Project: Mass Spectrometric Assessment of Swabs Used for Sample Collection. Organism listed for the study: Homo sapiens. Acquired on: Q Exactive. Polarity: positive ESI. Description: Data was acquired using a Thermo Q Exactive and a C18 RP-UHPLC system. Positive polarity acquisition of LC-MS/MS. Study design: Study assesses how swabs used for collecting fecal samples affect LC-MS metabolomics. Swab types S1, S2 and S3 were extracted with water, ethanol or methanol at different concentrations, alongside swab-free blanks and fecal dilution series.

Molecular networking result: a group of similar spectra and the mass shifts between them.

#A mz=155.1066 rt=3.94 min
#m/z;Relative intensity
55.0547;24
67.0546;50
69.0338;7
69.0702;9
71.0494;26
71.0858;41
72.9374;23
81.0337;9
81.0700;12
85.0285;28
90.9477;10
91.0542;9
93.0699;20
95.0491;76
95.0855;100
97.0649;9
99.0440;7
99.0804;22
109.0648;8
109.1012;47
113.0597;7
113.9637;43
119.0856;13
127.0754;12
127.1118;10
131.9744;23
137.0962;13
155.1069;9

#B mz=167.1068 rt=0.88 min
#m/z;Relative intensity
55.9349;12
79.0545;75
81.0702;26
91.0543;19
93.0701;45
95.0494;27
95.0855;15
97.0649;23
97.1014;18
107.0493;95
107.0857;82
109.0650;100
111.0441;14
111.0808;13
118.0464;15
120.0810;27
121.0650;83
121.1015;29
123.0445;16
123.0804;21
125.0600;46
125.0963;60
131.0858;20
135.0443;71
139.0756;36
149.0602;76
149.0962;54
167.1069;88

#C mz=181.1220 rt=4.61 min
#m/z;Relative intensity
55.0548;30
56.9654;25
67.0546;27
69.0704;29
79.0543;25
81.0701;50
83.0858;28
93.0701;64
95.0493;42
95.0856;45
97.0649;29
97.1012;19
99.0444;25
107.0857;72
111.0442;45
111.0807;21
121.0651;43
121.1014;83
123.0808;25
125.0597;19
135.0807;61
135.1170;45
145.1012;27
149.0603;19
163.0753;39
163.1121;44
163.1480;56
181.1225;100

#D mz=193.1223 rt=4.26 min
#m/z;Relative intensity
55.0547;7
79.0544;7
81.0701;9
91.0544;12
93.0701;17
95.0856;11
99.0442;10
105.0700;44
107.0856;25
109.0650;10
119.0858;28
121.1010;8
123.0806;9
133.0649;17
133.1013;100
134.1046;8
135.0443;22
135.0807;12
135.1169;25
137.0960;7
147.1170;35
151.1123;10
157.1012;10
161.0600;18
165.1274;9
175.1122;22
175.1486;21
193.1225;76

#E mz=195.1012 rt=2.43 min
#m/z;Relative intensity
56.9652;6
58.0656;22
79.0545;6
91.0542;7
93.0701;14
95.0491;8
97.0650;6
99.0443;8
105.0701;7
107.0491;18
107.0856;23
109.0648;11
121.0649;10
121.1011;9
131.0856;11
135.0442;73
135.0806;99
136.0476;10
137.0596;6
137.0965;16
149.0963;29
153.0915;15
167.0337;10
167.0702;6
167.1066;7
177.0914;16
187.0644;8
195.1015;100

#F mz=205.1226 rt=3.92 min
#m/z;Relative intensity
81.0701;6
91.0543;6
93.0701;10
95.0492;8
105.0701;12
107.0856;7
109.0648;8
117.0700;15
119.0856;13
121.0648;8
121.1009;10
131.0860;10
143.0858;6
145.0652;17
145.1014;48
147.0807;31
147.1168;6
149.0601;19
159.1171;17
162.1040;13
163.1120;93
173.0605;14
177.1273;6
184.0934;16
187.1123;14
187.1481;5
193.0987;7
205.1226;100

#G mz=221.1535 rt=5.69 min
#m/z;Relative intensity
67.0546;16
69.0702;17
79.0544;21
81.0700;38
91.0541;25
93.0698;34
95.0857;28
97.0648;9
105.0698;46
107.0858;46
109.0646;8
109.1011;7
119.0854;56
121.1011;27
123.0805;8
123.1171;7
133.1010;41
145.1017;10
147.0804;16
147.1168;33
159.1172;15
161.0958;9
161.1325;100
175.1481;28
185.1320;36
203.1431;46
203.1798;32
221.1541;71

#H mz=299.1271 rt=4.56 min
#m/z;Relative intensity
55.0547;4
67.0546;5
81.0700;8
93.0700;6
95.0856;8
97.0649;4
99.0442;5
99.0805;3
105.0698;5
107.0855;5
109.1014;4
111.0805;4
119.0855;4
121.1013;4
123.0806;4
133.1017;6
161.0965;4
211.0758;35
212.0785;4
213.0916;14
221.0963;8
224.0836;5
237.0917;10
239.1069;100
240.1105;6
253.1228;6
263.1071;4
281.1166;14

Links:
D vs C: delta m/z 12.0002, +C
C vs B: delta m/z 14.0153, +CH2
C vs A: delta m/z 26.0154, +C2H2
G vs D: delta m/z 28.0313, +C2H4
E vs D: delta m/z 1.9790, +O -CH2
F vs D: delta m/z 12.0004, +C
H vs D: delta m/z 106.0048, +C6H2O2

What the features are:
C: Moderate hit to Dihydroactinidiolide, CC1(C)CCCC2(C)OC(=O)C=C12; C11H16O2 as [M+H]+. The formula is firmer than the structure. Compound class: Organoheterocyclic compounds / Benzofurans.
D: Ion formula C12H17O2+; adduct and structure open.
B: analog of C with -CH2: C10H14O2 as [M+H]+ (level 3). Likely change: one CH2 fewer (demethylated form or lower homolog).
A: Ion formula C9H15O2+; adduct and structure open.
G: Fragments: 203.1431 C14H19O+, 161.1325 C12H17+, 133.1010 C10H13+, 119.0854 C9H11+, 107.0858 C8H11+, 105.0698 C8H9+. Ion formula C14H21O2+; adduct and structure open.
E: Ion formula C11H15O3+; adduct and structure open.
F: Ion formula C13H17O2+; adduct and structure open.
H: Ion formula C18H19O4+; adduct and structure open.
